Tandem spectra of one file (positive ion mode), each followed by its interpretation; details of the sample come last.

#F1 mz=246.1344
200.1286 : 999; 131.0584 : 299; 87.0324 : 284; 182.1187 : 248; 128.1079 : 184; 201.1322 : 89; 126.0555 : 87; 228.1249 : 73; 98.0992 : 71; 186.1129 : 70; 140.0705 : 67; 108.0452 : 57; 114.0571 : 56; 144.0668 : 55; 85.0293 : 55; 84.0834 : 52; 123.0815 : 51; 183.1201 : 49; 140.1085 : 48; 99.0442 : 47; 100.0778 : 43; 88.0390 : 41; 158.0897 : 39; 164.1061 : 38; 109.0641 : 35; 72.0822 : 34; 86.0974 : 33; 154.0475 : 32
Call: Composition C11H20NO5+; not identified further. Estimated probability 0.99. RT = 0.4 min.
Peak assignments: 85.0293: C4H5O2+; 88.0390: C3H6NO2+; 99.0442: C5H7O2+; 108.0452: C6H6NO+; 126.0555: C6H8NO2+; 128.1079: C7H14NO+; 140.0705: C7H10NO2+; 140.1085: C8H14NO+; 144.0668: C6H10NO3+; 182.1187: C10H16NO2+ (loss of CH2O2 + H2O); 186.1129: C9H16NO3+ (loss of C2H4O2); 200.1286: C10H18NO3+ (loss of CH2O2); 228.1249: C11H18NO4+ (loss of H2O)
Candidates for C11H19NO5 [M+H]+, with the chance of each: CC(C)CC(C(=O)O)N1CC(O)CC1C(=O)O 12%; something else 88%

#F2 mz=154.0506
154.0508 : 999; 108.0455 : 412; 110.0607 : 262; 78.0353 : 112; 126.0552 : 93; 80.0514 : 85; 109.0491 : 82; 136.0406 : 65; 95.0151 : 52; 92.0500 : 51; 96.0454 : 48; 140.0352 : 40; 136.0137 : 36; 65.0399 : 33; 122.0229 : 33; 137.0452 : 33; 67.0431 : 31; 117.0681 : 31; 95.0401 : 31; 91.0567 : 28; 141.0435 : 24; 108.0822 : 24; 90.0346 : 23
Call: Ion C7H8NO3+, likely [M+H]+ of C7H7NO3; structure open. Estimated probability 0.97. RT = 0.6 min.
Peak assignments: 65.0399: C5H5+ (loss of C2H3NO3); 90.0346: C6H4N+ (loss of CH2O2 + H2O); 92.0500: C6H6N+ (loss of CH2O3); 96.0454: C5H6NO+ (loss of C2H2O2); 108.0455: C6H6NO+ (loss of CH2O2); 110.0607: C6H8NO+ (loss of CO2); 126.0552: C6H8NO2+ (loss of CO); 136.0406: C7H6NO2+ (loss of H2O); 140.0352: C6H6NO3+ (loss of CH2); 154.0508: C7H8NO3+ precursor
Candidates for C7H7NO3 [M+H]+, with the chance of each: 1-Methyl-6-oxo-1,6-dihydropyridine-3-carboxylic acid, Cn1cc(C(=O)O)ccc1=O 18%; something else 82%

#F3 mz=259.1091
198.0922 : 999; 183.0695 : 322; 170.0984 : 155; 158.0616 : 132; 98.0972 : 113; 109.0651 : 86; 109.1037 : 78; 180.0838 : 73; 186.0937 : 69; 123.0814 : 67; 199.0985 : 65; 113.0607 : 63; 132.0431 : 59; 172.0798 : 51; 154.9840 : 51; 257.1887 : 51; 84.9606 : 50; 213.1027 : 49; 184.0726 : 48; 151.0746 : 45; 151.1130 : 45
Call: Ion C14H15N2O3+, likely [M+H]+ of C14H14N2O3; structure open. Estimated probability 0.95. RT = 2.2 min.
Peak assignments: 109.0651: C7H9O+; 113.0607: C6H9O2+; 158.0616: C10H8NO+; 170.0984: C12H12N+ (loss of C2H3NO3); 183.0695: C12H9NO+•; 198.0922: C13H12NO+ (loss of CH3NO2); 213.1027: C13H13N2O+ (loss of CH2O2)
Candidates for C14H14N2O3 [M+H]+, with the chance of each: O=C(O)c1nc2ccccc2c(O)c1C1CCCN1 10%; something else 90%

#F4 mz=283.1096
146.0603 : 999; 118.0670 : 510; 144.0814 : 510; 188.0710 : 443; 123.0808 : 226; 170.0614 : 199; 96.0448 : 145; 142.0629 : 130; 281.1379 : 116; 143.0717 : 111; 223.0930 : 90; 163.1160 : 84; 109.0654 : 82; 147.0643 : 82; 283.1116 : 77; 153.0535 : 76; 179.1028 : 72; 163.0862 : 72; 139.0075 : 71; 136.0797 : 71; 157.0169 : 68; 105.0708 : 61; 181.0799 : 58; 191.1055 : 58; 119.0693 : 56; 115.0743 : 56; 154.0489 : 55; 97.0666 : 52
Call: Composition C16H15N2O3+; not identified further. Estimated probability 0.94. RT = 2.8 min.
Peak assignments: 96.0448: C5H6NO+; 105.0708: C8H9+; 109.0654: C7H9O+; 144.0814: C10H10N+; 146.0603: C9H8NO+; 170.0614: C11H8NO+; 188.0710: C11H10NO2+ (loss of C5H5NO); 283.1116: C16H15N2O3+ precursor
Candidates for C16H15N2O3 [M]+, with the chance of each: O=C(O)C(Cc1c[nH]c2ccccc12)[n+]1cccc(O)c1 (in silico) 23%; something else 77%

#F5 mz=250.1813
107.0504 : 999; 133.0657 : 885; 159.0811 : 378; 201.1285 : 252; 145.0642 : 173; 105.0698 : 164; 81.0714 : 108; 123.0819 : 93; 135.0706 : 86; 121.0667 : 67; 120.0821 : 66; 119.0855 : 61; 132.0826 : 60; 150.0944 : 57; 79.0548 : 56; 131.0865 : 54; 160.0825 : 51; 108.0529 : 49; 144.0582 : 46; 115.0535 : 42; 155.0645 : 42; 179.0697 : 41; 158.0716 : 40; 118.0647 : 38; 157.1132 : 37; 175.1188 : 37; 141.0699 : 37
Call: [M+H]+, C15H23NO2, CNCC(c1ccc(O)cc1)C1(O)CCCCC1, N,O-Didesvenlafaxine [level 2] A positional isomer or stereoisomer could give the same spectrum. RT = 3.3 min.
Peak assignments: 79.0548: C6H7+; 105.0698: C8H9+; 107.0504: C7H7O+; 133.0657: C9H9O+; 201.1285: C14H17O+ (loss of CH7NO)

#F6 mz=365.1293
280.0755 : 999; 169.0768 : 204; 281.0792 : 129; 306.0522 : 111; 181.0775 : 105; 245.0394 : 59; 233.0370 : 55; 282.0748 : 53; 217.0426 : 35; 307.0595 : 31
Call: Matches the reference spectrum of Hydroxytorasemide. Formula C16H20N4O4S, ion [M+H]+, structure CC(C)NC(=O)NS(=O)(=O)c1cnccc1Nc1cccc(CO)c1. RT = 3.5 min.
Peak assignments: 181.0775: C12H9N2+; 245.0394: C12H9N2O2S+; 280.0755: C12H14N3O3S+ from *NS(=O)(=O)c1cnccc1Nc1cccc(CO)c1

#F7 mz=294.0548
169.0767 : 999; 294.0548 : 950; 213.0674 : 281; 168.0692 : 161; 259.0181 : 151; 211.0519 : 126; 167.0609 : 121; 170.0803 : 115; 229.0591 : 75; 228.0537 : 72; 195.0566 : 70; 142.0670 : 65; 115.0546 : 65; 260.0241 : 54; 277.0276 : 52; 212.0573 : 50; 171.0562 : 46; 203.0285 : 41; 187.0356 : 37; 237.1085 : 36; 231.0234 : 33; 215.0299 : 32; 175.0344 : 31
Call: Ion C12H12N3O4S+, likely [M+H]+ of C12H11N3O4S; structure open. Estimated probability 0.98. RT = 3.6 min.
Peak assignments: 115.0546: C9H7+; 167.0609: C11H7N2+; 168.0692: C11H8N2+•; 169.0767: C11H9N2+; 171.0562: C10H7N2O+; 195.0566: C12H7N2O+ (loss of H5NO3S); 203.0285: C10H7N2OS+ (loss of C2H5NO3); 211.0519: C12H7N2O2+ (loss of H5NO2S); 213.0674: C12H9N2O2+ (loss of H3NO2S); 259.0181: C12H7N2O3S+ (loss of H2O + NH3); 277.0276: C12H9N2O4S+ (loss of NH3); 294.0548: C12H12N3O4S+ precursor
Candidates for C12H11N3O4S [M+H]+, with the chance of each: NS(=O)(=O)c1cnccc1Nc1cccc(C(=O)O)c1 (in silico) 8%; NS(=O)(=O)c1cccnc1Nc1ccc(C(=O)O)cc1 (in silico) 7%; something else 85%

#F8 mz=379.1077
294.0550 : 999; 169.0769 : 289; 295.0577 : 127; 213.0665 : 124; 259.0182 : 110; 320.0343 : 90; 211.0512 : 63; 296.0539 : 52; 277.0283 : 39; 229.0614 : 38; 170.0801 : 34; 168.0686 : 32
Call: C16H18N4O5S, seen as [M+H]+. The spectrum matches Torasemidecarboxylic acid, CC(C)NC(=O)NS(=O)(=O)c1cnccc1Nc1cccc(C(=O)O)c1 (MSI level 2). RT = 3.6 min.
Peak assignments: 259.0182: C12H7N2O3S+; 277.0283: C12H9N2O4S+ from *S(=O)(=O)c1cnccc1Nc1cccc(C(=O)O)c1; 294.0550: C12H12N3O4S+ from *NS(=O)(=O)c1cnccc1Nc1cccc(C(=O)O)c1; 320.0343: C13H10N3O5S+ from *C(=O)NS(=O)(=O)c1cnccc1Nc1cccc(C(=O)O)c1

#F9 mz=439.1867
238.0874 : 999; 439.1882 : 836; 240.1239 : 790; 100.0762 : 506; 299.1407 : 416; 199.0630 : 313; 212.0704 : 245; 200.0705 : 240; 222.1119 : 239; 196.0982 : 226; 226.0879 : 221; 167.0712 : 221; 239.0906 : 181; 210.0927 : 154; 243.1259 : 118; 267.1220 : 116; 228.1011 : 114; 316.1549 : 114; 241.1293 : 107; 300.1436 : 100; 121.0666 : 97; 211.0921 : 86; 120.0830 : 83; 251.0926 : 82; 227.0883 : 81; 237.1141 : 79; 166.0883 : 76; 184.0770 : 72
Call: Ion C24H27N2O6+, likely [M+H]+ of C24H26N2O6; structure open. Class: Indoles and derivatives. Estimated probability 0.94. RT = 4.0 min.
Peak assignments: 100.0762: C5H10NO+; 167.0712: C9H11O3+; 184.0770: C12H10NO+; 196.0982: C10H14NO3+; 199.0630: C12H9NO2+•; 200.0705: C12H10NO2+; 210.0927: C14H12NO+; 212.0704: C13H10NO2+; 226.0879: C14H12NO2+; 228.1011: C11H16O5+•; 237.1141: C13H17O4+; 238.0874: C15H12NO2+; 240.1239: C12H18NO4+; 243.1259: C15H17NO2+•; 251.0926: C13H15O5+; 299.1407: C17H19N2O3+; 316.1549: C18H22NO4+; 439.1882: C24H27N2O6+ precursor

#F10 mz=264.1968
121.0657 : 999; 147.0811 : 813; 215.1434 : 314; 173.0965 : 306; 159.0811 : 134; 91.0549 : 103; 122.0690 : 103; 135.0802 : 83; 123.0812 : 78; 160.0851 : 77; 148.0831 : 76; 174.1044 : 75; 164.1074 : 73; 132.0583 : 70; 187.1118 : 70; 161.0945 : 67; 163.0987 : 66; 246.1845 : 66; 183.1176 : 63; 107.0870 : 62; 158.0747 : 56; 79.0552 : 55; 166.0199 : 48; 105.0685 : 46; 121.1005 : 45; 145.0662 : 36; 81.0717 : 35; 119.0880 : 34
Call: Tentative: N-Desmethylvenlafaxine (C16H25NO2, [M+H]+), COc1ccc(C(CNC)C2(O)CCCCC2)cc1, or a close isomer. RT = 4.1 min.
Peak assignments: 79.0552: C6H7+; 91.0549: C7H7+; 107.0870: C8H11+; 121.0657: C8H9O+; 135.0802: C9H11O+; 145.0662: C10H9O+; 147.0811: C10H11O+; 164.1074: C10H14NO+; 183.1176: C14H15+ (loss of C2H11NO2); 187.1118: C13H15O+ (loss of C3H11NO); 215.1434: C15H19O+ (loss of CH7NO)

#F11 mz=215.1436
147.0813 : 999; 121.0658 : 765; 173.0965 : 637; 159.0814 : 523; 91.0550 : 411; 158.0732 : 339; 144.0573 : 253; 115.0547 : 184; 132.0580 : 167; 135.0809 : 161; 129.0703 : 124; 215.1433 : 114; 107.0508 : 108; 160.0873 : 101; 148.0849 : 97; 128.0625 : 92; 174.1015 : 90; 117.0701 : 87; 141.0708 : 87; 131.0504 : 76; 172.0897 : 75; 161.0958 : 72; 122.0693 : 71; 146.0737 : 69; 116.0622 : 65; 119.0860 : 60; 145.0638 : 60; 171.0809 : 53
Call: Composition C15H19O+; not identified further. Estimated probability 1.00. Co-elutes with F10, which gives this ion as a fragment: possibly formed in the source. RT = 4.1 min.
Peak assignments: 91.0550: C7H7+; 115.0547: C9H7+; 117.0701: C9H9+ (loss of C6H10O); 119.0860: C9H11+ (loss of C6H8O); 121.0658: C8H9O+ (loss of C7H10); 129.0703: C10H9+ (loss of C5H10O); 131.0504: C9H7O+ (loss of C6H12); 132.0580: C9H8O+•; 135.0809: C9H11O+ (loss of C6H8); 141.0708: C11H9+ (loss of C4H10O); 144.0573: C10H8O+•; 147.0813: C10H11O+ (loss of C5H8); 158.0732: C11H10O+•; 159.0814: C11H11O+ (loss of C4H8); 171.0809: C12H11O+ (loss of C3H8); 173.0965: C12H13O+ (loss of C3H6); 215.1433: C15H19O+ precursor

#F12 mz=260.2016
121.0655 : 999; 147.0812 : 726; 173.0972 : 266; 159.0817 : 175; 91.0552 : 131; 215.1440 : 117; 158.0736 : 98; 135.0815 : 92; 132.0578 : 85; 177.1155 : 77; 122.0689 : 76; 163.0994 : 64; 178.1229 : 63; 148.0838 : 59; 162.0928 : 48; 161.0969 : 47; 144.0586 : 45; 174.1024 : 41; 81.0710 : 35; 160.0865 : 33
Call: Composition C17H26NO+; not identified further. Estimated probability 0.99. RT = 4.2 min.
Peak assignments: 91.0552: C7H7+; 121.0655: C8H9O+; 135.0815: C9H11O+; 147.0812: C10H11O+; 159.0817: C11H11O+; 161.0969: C11H13O+ (loss of C6H13N); 162.0928: C10H12NO+ (loss of C7H14); 173.0972: C12H13O+ (loss of C5H13N); 178.1229: C11H16NO+ (loss of C6H10); 215.1440: C15H19O+ (loss of C2H7N)

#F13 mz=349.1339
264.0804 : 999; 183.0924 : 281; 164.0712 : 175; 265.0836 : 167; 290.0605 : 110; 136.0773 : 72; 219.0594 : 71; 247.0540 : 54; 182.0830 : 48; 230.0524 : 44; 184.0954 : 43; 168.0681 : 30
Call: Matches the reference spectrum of Torasemide. Formula C16H20N4O3S, ion [M+H]+, structure Cc1cccc(Nc2ccncc2S(=O)(=O)NC(=O)NC(C)C)c1. RT = 4.5 min.
Peak assignments: 182.0830: C9H12NO3+; 219.0594: C11H11N2OS+; 247.0540: C12H11N2O2S+ from *S(=O)(=O)c1cnccc1Nc1cccc(C)c1; 264.0804: C12H14N3O2S+ from *NS(=O)(=O)c1cnccc1Nc1cccc(C)c1; 290.0605: C13H12N3O3S+ from *C(=O)NS(=O)(=O)c1cnccc1Nc1cccc(C)c1

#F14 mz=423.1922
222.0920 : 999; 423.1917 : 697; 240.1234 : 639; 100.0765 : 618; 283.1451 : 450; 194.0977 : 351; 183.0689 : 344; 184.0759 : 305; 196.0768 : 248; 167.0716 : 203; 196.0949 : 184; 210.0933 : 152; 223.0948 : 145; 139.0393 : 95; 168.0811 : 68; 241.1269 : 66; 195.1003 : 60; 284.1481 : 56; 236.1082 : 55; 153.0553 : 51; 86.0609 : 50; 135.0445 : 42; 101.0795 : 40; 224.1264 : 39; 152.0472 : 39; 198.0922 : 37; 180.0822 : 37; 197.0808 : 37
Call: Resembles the [M+H]+ spectrum of Carvedilol (COc1ccccc1OCCNCC(O)COc1cccc2[nH]c3ccccc3c12, m/z 407.1965); the precursor differs by +O. So [M+H]+ of C24H26N2O5. The scaffold is a hypothesis. RT = 4.5 min.
Peak assignments: 86.0609: C4H8NO+; 100.0765: C5H10NO+; 135.0445: C8H7O2+; 139.0393: C7H7O3+; 167.0716: C9H11O3+; 168.0811: C12H10N+; 180.0822: C13H10N+; 183.0689: C12H9NO+•; 184.0759: C12H10NO+; 194.0977: C14H12N+; 196.0768: C13H10NO+; 198.0922: C13H12NO+; 210.0933: C14H12NO+; 222.0920: C15H12NO+; 236.1082: C16H14NO+; 240.1234: C12H18NO4+; 283.1451: C17H19N2O2+; 423.1917: C24H27N2O5+ precursor

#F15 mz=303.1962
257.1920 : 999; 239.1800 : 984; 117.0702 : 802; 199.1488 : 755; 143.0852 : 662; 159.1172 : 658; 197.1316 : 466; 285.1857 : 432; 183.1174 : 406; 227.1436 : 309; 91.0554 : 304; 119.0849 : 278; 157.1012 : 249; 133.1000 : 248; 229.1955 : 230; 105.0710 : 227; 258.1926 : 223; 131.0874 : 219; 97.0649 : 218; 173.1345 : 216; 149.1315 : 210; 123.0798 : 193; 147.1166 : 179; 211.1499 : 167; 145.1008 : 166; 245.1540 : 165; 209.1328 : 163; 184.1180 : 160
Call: Level 3: related to the [M+H-H2O]+ ion of a known compound, CC1(C(=O)O)CCCC2(C)C1CCC13CC(CCC21)C1(CO)OC31, with -CH2 (-14.0157 Da). That gives C19H27O3+. The formula is firmer than the structure. RT = 4.7 min.
Peak assignments: 91.0554: C7H7+; 105.0710: C8H9+; 117.0702: C9H9+; 147.1166: C11H15+; 157.1012: C12H13+; 159.1172: C12H15+; 173.1345: C13H17+; 183.1174: C14H15+; 199.1488: C15H19+; 211.1499: C16H19+ (loss of C3H8O3); 229.1955: C17H25+ (loss of C2H2O3); 239.1800: C18H23+ (loss of CH2O2 + H2O); 257.1920: C18H25O+ (loss of CH2O2); 285.1857: C19H25O2+ (loss of H2O)

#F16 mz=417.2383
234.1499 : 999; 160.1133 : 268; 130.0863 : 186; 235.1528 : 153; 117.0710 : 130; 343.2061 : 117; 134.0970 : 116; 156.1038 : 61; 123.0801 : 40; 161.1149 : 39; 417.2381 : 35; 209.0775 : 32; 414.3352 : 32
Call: Formula C23H32N2O5, ion [M+H]+. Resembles ramipril (C1(C(=O)O)CC2CCCC2N1C(=O)C(C)NC(CCc1ccccc1)C(=O)OCC) but not peak for peak; possibly an isomer. The spectrum does not separate it from Zabicipril (CCOC(=O)C(CCc1ccccc1)NC(C)C(=O)N1C2CCC(CC2)C1C(=O)O). RT = 4.9 min.
Peak assignments: 117.0710: C9H9+; 130.0863: C6H12NO2+; 134.0970: C9H12N+; 160.1133: C11H14N+; 234.1499: C14H20NO2+; 417.2381: C23H33N2O5+ precursor

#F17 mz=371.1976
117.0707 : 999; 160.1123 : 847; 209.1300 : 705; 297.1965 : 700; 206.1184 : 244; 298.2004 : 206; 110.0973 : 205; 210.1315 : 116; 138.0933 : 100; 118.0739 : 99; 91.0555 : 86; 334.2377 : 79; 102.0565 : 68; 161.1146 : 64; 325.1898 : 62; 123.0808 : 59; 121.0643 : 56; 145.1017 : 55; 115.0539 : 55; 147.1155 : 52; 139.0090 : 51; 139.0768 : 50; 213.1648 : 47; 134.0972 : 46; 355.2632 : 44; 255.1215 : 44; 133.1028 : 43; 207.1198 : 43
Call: Composition C21H27N2O4+; not identified further. Estimated probability 1.00. RT = 5.1 min.
Peak assignments: 91.0555: C7H7+; 102.0565: C4H8NO2+; 110.0973: C7H12N+; 115.0539: C9H7+; 117.0707: C9H9+; 133.1028: C10H13+; 134.0972: C9H12N+; 139.0768: C8H11O2+; 145.1017: C11H13+; 160.1123: C11H14N+; 206.1184: C12H16NO2+; 209.1300: C11H17N2O2+; 213.1648: C16H21+; 297.1965: C19H25N2O+ (loss of C2H2O3)

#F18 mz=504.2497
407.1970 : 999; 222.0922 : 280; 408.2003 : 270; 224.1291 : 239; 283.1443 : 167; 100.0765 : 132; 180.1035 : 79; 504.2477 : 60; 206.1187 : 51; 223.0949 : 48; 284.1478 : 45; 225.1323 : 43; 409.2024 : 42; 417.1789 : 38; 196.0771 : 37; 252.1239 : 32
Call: Ion C29H34N3O5+, likely [M+H]+ of C29H33N3O5; structure open. Estimated probability 0.98. RT = 5.3 min.
Peak assignments: 100.0765: C5H10NO+; 180.1035: C10H14NO2+; 206.1187: C12H16NO2+; 222.0922: C15H12NO+; 224.1291: C12H18NO3+; 283.1443: C17H19N2O2+; 407.1970: C24H27N2O4+ (loss of C5H7NO); 504.2477: C29H34N3O5+ precursor
Candidates for C29H33N3O5 [M+H]+, with the chance of each: COc1ccccc1OCCNCC(COc1cccc2[nH]c3ccccc3c12)OC(=O)C1CCCN1 (in silico) 9%; COc1ccccc1OCCN(CC(O)COc1cccc2[nH]c3ccccc3c12)C(=O)C1CCCN1 (in silico) 8%; something else 83%

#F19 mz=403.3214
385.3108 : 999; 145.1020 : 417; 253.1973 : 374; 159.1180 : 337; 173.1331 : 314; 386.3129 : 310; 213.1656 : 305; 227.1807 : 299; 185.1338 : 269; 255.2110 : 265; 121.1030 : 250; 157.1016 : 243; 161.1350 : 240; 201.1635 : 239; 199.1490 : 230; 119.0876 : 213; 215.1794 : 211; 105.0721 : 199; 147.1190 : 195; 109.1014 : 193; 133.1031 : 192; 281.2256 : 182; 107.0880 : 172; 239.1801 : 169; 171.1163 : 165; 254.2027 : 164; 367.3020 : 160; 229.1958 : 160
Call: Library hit: CC(CCC(O)CCO)C1CCC2C3C(O)CC4CC(O)CCC4(C)C3CC(O)C12C; C26H46O5; [M+H-2H2O]+. RT = 5.6 min.
Peak assignments: 109.1014: C8H13+; 145.1020: C11H13+; 157.1016: C12H13+; 159.1180: C12H15+; 173.1331: C13H17+; 185.1338: C14H17+; 199.1490: C15H19+; 213.1656: C16H21+; 215.1794: C16H23+; 227.1807: C17H23+; 229.1958: C17H25+; 255.2110: C19H27+; 367.3020: C26H39O+ (loss of 2 H2O); 385.3108: C26H41O2+ (loss of H2O)

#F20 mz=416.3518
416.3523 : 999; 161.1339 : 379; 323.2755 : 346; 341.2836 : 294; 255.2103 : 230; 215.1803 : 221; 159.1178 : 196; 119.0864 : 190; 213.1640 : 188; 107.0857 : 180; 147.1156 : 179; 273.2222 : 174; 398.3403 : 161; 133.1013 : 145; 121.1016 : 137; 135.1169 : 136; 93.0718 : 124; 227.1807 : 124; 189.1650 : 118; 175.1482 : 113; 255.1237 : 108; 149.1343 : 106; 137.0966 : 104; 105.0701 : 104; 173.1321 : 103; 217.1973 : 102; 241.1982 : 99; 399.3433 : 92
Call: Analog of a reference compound (CC(CCC(=O)N(C)CC(=O)O)C1CCC2C3CCC4CC(O)CCC4(C)C3CCC12C); mass difference -31.9898, -O2. So [M+H]+ of C27H45NO2. The scaffold is a hypothesis. RT = 5.6 min.
Peak assignments: 105.0701: C8H9+; 107.0857: C8H11+; 119.0864: C9H11+; 133.1013: C10H13+; 135.1169: C10H15+; 159.1178: C12H15+; 161.1339: C12H17+; 175.1482: C13H19+; 189.1650: C14H21+; 213.1640: C16H21+; 215.1803: C16H23+; 217.1973: C16H25+; 227.1807: C17H23+; 323.2755: C24H35+ (loss of C3H11NO2); 416.3523: C27H46NO2+ precursor

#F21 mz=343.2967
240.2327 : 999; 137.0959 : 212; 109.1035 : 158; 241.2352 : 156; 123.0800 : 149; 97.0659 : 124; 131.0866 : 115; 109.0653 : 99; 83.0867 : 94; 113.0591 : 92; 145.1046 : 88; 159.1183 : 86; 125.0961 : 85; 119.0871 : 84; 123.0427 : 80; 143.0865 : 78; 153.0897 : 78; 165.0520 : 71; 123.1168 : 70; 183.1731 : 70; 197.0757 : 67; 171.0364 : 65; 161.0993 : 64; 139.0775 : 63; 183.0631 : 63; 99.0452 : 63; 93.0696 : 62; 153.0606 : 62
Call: Composition C19H39N2O3+; not identified further. Class: Carboxylic acids and derivatives. Estimated probability 0.99. RT = 5.7 min.
Peak assignments: 83.0867: C6H11+; 93.0696: C7H9+; 97.0659: C6H9O+; 99.0452: C5H7O2+; 109.0653: C7H9O+; 119.0871: C9H11+; 123.1168: C9H15+; 125.0961: C8H13O+; 131.0866: C10H11+; 137.0959: C9H13O+; 143.0865: C11H11+; 159.1183: C12H15+; 240.2327: C15H30NO+

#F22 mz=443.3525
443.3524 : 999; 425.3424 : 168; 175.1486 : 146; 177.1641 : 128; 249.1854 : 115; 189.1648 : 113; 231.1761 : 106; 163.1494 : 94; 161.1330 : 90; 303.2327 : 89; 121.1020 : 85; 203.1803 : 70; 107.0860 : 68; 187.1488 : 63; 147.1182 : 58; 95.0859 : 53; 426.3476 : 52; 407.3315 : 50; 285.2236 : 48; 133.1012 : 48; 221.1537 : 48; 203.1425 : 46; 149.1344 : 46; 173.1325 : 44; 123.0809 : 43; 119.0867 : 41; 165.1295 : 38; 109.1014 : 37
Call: Best ion formula, uncertain: C29H47O3+. Estimated probability 0.54. RT = 7.0 min.
Peak assignments: 95.0859: C7H11+; 107.0860: C8H11+; 109.1014: C8H13+; 119.0867: C9H11+; 133.1012: C10H13+; 147.1182: C11H15+; 161.1330: C12H17+; 163.1494: C12H19+; 173.1325: C13H17+; 175.1486: C13H19+; 177.1641: C13H21+; 187.1488: C14H19+; 189.1648: C14H21+; 203.1803: C15H23+; 221.1537: C14H21O2+; 231.1761: C16H23O+; 249.1854: C16H25O2+; 285.2236: C20H29O+; 303.2327: C20H31O2+; 407.3315: C29H43O+ (loss of 2 H2O); 425.3424: C29H45O2+ (loss of H2O); 443.3524: C29H47O3+ precursor

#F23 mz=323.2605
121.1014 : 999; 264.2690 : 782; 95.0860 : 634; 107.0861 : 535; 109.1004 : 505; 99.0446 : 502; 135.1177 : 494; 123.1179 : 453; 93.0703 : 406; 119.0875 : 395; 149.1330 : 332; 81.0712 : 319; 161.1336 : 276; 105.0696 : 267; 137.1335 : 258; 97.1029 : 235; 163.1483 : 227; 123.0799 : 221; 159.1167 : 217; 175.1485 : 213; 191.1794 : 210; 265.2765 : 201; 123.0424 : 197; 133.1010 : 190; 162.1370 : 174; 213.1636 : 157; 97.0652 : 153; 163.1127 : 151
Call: Composition C20H35O3+; not identified further. Estimated probability 1.00. RT = 7.5 min.
Peak assignments: 81.0712: C6H9+; 93.0703: C7H9+; 95.0860: C7H11+; 97.0652: C6H9O+; 99.0446: C5H7O2+; 105.0696: C8H9+; 107.0861: C8H11+; 123.1179: C9H15+; 133.1010: C10H13+; 135.1177: C10H15+; 137.1335: C10H17+; 149.1330: C11H17+; 161.1336: C12H17+; 163.1127: C11H15O+; 163.1483: C12H19+; 175.1485: C13H19+; 191.1794: C14H23+

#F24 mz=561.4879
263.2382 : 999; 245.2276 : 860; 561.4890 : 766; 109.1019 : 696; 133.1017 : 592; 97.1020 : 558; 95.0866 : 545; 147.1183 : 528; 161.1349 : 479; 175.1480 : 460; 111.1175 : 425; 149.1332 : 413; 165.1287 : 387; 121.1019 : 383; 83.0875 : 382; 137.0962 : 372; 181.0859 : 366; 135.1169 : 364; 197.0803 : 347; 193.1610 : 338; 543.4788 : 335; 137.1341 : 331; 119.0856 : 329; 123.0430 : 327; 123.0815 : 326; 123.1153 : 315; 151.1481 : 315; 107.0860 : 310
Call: Composition C36H65O4+; not identified further. Estimated probability 1.00. RT = 8.5 min.
Peak assignments: 95.0866: C7H11+; 97.1020: C7H13+; 107.0860: C8H11+; 109.1019: C8H13+; 111.1175: C8H15+; 119.0856: C9H11+; 133.1017: C10H13+; 135.1169: C10H15+; 137.0962: C9H13O+; 137.1341: C10H17+; 147.1183: C11H15+; 149.1332: C11H17+; 151.1481: C11H19+; 165.1287: C11H17O+; 175.1480: C13H19+; 181.0859: C10H13O3+; 193.1610: C13H21O+; 245.2276: C18H29+; 263.2382: C18H31O+; 543.4788: C36H63O3+ (loss of H2O); 561.4890: C36H65O4+ precursor

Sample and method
Species named by the depositors: Homo sapiens
Mass spectrometer: maXis
Method: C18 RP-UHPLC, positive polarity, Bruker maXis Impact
Extract: ethanol
Title: CIAO C18-LC-MS/MS Positive Polarity
Keywords: fecal, plasma, food
Repository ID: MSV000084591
